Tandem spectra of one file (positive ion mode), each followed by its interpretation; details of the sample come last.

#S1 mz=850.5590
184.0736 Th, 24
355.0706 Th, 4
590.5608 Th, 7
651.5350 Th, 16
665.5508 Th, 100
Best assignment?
Fragments are those of a phosphatidylserine. Mass fits PS 41:6, C47H80NO10P, as [M+H]+. Elutes at 17.6 min.

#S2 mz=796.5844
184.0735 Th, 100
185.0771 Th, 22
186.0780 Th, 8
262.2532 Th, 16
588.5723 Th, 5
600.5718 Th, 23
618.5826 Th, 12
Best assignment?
Composition C45H83NO8P+; not identified further. Likely class: Glycerophospholipids. Elutes at 17.8 min.
Peaks: 262.2532: C18H32N+ | 588.5723: C39H74NO2+ | 600.5718: C40H74NO2+ | 618.5826: C40H76NO3+

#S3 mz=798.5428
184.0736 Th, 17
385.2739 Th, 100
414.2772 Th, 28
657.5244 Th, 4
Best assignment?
Formula only (level 4): C47H76NO7P, [M+H]+. Elutes at 17.6 min.
Peaks: 385.2739: C25H37O3+ | 414.2772: C22H41NO4P+ | 657.5244: C45H69O3+

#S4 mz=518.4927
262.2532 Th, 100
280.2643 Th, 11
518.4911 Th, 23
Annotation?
Composition C34H64NO2+; not identified further. Elutes at 17.7 min.
Peaks: 262.2532: C18H32N+ | 280.2643: C18H34NO+ | 518.4911: C34H64NO2+ (precursor)

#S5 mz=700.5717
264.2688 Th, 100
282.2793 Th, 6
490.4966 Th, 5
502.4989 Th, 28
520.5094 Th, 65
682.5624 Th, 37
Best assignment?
Lipid: HexCer 18:1;O2/16:0 (C40H77NO8, [M+H]+). Elutes at 17.6 min.
Peaks: 264.2688: C18H34N+ | 282.2793: C18H36NO+ | 490.4966: C33H64NO+ | 502.4989: C34H64NO+ | 520.5094: C34H66NO2+ | 682.5624: C40H76NO7+

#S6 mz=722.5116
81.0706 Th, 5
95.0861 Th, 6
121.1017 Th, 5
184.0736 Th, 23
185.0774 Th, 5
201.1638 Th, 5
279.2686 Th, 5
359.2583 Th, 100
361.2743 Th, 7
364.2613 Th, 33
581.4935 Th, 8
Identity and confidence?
Composition C41H73NO7P+; not identified further. Likely class: Glycerophospholipids. Elutes at 17.6 min.
Peaks: 81.0706: C6H9+ | 95.0861: C7H11+ | 121.1017: C9H13+ | 201.1638: C15H21+ | 279.2686: C19H35O+ | 359.2583: C23H35O3+ | 361.2743: C23H37O3+ | 364.2613: C18H39NO4P+ | 581.4935: C39H65O3+

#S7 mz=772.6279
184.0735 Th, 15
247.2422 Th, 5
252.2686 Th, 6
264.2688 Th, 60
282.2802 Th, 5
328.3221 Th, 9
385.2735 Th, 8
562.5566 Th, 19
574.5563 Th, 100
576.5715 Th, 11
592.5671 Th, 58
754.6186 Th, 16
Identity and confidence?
[M+H]+ of HexCer 38:1;O3, C44H85NO9. Elutes at 17.7 min.
Peaks: 247.2422: C18H31+ | 252.2686: C17H34N+ | 264.2688: C18H34N+ | 282.2802: C18H36NO+ | 328.3221: C20H42NO2+ | 385.2735: C25H37O3+ | 562.5566: C37H72NO2+ | 574.5563: C38H72NO2+ | 576.5715: C38H74NO2+ | 592.5671: C38H74NO3+ | 754.6186: C44H84NO8+

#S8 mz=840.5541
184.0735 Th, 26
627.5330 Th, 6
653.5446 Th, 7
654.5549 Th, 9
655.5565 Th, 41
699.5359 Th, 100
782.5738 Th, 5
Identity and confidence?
Composition C49H79NO8P+; not identified further. Likely class: Glycerophospholipids. Elutes at 17.5 min.
Peaks: 627.5330: C41H71O4+ | 699.5359: C47H71O4+

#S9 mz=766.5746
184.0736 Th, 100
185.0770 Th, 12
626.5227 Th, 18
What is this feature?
Lipid: PC O-36:5 (C44H80NO7P, [M+H]+). Elutes at 17.9 min.

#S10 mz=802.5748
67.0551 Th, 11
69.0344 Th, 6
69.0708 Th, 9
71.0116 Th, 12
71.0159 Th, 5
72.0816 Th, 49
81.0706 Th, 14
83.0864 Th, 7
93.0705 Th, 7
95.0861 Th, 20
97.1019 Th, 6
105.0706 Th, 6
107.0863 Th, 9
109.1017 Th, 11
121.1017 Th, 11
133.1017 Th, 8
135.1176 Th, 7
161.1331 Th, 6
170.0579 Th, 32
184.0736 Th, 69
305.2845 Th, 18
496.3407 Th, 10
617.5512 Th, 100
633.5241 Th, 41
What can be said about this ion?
Tentative composition C47H81NO7P+. Likely class: Glycerophospholipids. Elutes at 17.8 min.
Peaks: 67.0551: C5H7+ | 69.0344: C4H5O+ | 69.0708: C5H9+ | 72.0816: C4H10N+ | 81.0706: C6H9+ | 83.0864: C6H11+ | 93.0705: C7H9+ | 95.0861: C7H11+ | 97.1019: C7H13+ | 105.0706: C8H9+ | 107.0863: C8H11+ | 109.1017: C8H13+ | 121.1017: C9H13+ | 133.1017: C10H13+ | 135.1176: C10H15+ | 161.1331: C12H17+ | 170.0579: C4H13NO4P+ | 305.2845: C21H37O+ | 617.5512: C40H73O4+

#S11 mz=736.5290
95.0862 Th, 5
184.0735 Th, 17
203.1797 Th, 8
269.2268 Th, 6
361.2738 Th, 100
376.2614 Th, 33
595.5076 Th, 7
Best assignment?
Composition C42H75NO7P+; not identified further. Likely class: Glycerophospholipids. Elutes at 17.8 min.
Peaks: 95.0862: C7H11+ | 203.1797: C15H23+ | 269.2268: C20H29+ | 361.2738: C23H37O3+ | 376.2614: C19H39NO4P+

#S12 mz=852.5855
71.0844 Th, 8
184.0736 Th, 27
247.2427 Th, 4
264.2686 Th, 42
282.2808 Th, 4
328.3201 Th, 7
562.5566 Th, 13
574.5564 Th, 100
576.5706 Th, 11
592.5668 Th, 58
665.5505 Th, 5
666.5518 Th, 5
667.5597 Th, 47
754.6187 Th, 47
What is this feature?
Ion C44H86NO12S+, likely [M+H]+ of C44H85NO12S; structure open. Likely class: Sphingolipids. Elutes at 17.7 min.
Peaks: 247.2427: C18H31+ | 264.2686: C18H34N+ | 328.3201: C20H42NO2+ | 562.5566: C37H72NO2+ | 574.5564: C38H72NO2+ | 576.5706: C38H74NO2+ | 592.5668: C38H74NO3+ | 754.6187: C44H84NO8+

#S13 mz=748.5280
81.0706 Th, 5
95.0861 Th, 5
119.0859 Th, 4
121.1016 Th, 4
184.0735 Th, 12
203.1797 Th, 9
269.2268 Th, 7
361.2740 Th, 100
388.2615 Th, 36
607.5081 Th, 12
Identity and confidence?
Composition C43H75NO7P+; not identified further. Likely class: Glycerophospholipids. Elutes at 17.5 min.
Peaks: 81.0706: C6H9+ | 95.0861: C7H11+ | 119.0859: C9H11+ | 121.1016: C9H13+ | 203.1797: C15H23+ | 269.2268: C20H29+ | 361.2740: C23H37O3+ | 388.2615: C20H39NO4P+ | 607.5081: C41H67O3+

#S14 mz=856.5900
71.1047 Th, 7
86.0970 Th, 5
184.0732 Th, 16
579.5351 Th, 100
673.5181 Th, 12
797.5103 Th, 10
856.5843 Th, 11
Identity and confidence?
Lipid: PI 34:0 (C43H83O13P, [M+NH4]+). Elutes at 17.8 min.
Peaks: 579.5351: C37H71O4+ | 673.5181: C38H74O7P+ | 856.5843: C43H87NO13P+ (precursor)

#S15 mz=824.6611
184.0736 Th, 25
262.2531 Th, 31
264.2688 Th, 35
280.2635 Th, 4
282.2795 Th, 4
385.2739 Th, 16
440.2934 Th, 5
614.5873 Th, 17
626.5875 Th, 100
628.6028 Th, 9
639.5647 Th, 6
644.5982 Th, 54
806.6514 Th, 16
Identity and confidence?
Ion C48H90NO9+, likely [M+H]+ of C48H89NO9; structure open. Likely class: Sphingolipids. Elutes at 17.8 min.
Peaks: 262.2531: C18H32N+ | 264.2688: C18H34N+ | 280.2635: C18H34NO+ | 282.2795: C18H36NO+ | 385.2739: C25H37O3+ | 440.2934: C31H38NO+ | 614.5873: C41H76NO2+ | 626.5875: C42H76NO2+ | 628.6028: C42H78NO2+ | 644.5982: C42H78NO3+ | 806.6514: C48H88NO8+

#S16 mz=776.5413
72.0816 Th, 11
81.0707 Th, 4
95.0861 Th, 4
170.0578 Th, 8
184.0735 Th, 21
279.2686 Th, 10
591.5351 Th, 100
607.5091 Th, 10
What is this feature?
Fragments are those of a phosphatidylserine. Mass fits PS 35:1, C41H78NO10P, as [M+H]+. Elutes at 17.8 min.
Peaks: 72.0816: C4H10N+ | 81.0707: C6H9+ | 95.0861: C7H11+ | 170.0578: C4H13NO4P+ | 279.2686: C19H35O+ | 591.5351: C38H71O4+

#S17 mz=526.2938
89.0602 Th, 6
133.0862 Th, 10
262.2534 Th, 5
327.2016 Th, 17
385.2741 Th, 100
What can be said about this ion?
[M+H]+ of LPE 22:6, C27H44NO7P (rule-based lipid annotation). The chain is known only by its carbons and double bonds. Elutes at 17.9 min.
Peaks: 262.2534: C18H32N+ | 385.2741: C25H37O3+

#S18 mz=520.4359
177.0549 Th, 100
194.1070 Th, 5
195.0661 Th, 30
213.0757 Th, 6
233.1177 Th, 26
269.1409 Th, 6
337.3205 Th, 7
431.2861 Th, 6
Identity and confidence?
Unassigned. Elutes at 17.9 min.

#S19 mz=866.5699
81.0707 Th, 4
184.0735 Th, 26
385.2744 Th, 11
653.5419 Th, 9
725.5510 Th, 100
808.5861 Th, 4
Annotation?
Composition C51H81NO8P+; not identified further. Likely class: Glycerophospholipids. Elutes at 17.6 min.
Peaks: 81.0707: C6H9+ | 385.2744: C25H37O3+ | 725.5510: C49H73O4+

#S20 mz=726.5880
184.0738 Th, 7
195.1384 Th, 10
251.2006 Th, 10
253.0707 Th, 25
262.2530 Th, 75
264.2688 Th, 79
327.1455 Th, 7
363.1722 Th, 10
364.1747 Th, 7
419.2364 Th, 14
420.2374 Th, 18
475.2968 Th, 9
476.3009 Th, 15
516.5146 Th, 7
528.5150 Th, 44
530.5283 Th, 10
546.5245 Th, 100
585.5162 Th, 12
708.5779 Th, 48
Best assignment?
[M+H]+ of HexCer 36:2;O2, C42H79NO8 (rule-based lipid annotation). Elutes at 17.7 min.
Peaks: 195.1384: C12H19O2+ | 251.2006: C16H27O2+ | 253.0707: C12H13O6+ | 262.2530: C18H32N+ | 264.2688: C18H34N+ | 327.1455: C16H23O7+ | 516.5146: C35H66NO+ | 528.5150: C36H66NO+ | 530.5283: C36H68NO+ | 546.5245: C36H68NO2+ | 708.5779: C42H78NO7+

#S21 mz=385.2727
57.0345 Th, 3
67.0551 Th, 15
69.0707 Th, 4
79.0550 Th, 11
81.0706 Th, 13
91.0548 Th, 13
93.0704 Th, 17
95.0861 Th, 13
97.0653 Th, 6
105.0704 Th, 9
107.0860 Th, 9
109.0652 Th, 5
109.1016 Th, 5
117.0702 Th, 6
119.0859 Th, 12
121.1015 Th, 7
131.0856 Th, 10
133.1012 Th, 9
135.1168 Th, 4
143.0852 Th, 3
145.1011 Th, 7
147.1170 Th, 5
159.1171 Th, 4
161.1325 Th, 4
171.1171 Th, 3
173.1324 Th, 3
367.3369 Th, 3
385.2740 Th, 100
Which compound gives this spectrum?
Composition C25H37O3+; not identified further. May be an in-source fragment of S17. Elutes at 17.9 min.
Peaks: 57.0345: C3H5O+ | 67.0551: C5H7+ | 69.0707: C5H9+ | 79.0550: C6H7+ | 81.0706: C6H9+ | 91.0548: C7H7+ | 93.0704: C7H9+ | 95.0861: C7H11+ | 97.0653: C6H9O+ | 105.0704: C8H9+ | 107.0860: C8H11+ | 109.0652: C7H9O+ | 109.1016: C8H13+ | 117.0702: C9H9+ | 119.0859: C9H11+ | 121.1015: C9H13+ | 131.0856: C10H11+ | 133.1012: C10H13+ | 135.1168: C10H15+ | 143.0852: C11H11+ | 145.1011: C11H13+ | 147.1170: C11H15+ | 159.1171: C12H15+ | 161.1325: C12H17+ | 171.1171: C13H15+ | 173.1324: C13H17+ | 385.2740: C25H37O3+ (precursor)

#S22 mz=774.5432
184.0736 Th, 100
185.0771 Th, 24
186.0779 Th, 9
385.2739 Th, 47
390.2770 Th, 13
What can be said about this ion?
Composition C45H77NO7P+; not identified further. Likely class: Glycerophospholipids. Elutes at 17.9 min.
Peaks: 385.2739: C25H37O3+ | 390.2770: C20H41NO4P+

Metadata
Species: Mus musculus
Mass spectrometer: Q Exactive
Preparation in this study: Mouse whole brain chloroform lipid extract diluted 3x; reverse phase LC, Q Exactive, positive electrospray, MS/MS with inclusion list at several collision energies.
Run details: material: whole brain; extract: chloroform lipid extract, 3x diluted; genotype: wild type
Title: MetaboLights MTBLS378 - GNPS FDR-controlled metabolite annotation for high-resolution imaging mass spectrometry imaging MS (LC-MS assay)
Keywords: GNPS Metabolomics MetaboLights
Accession: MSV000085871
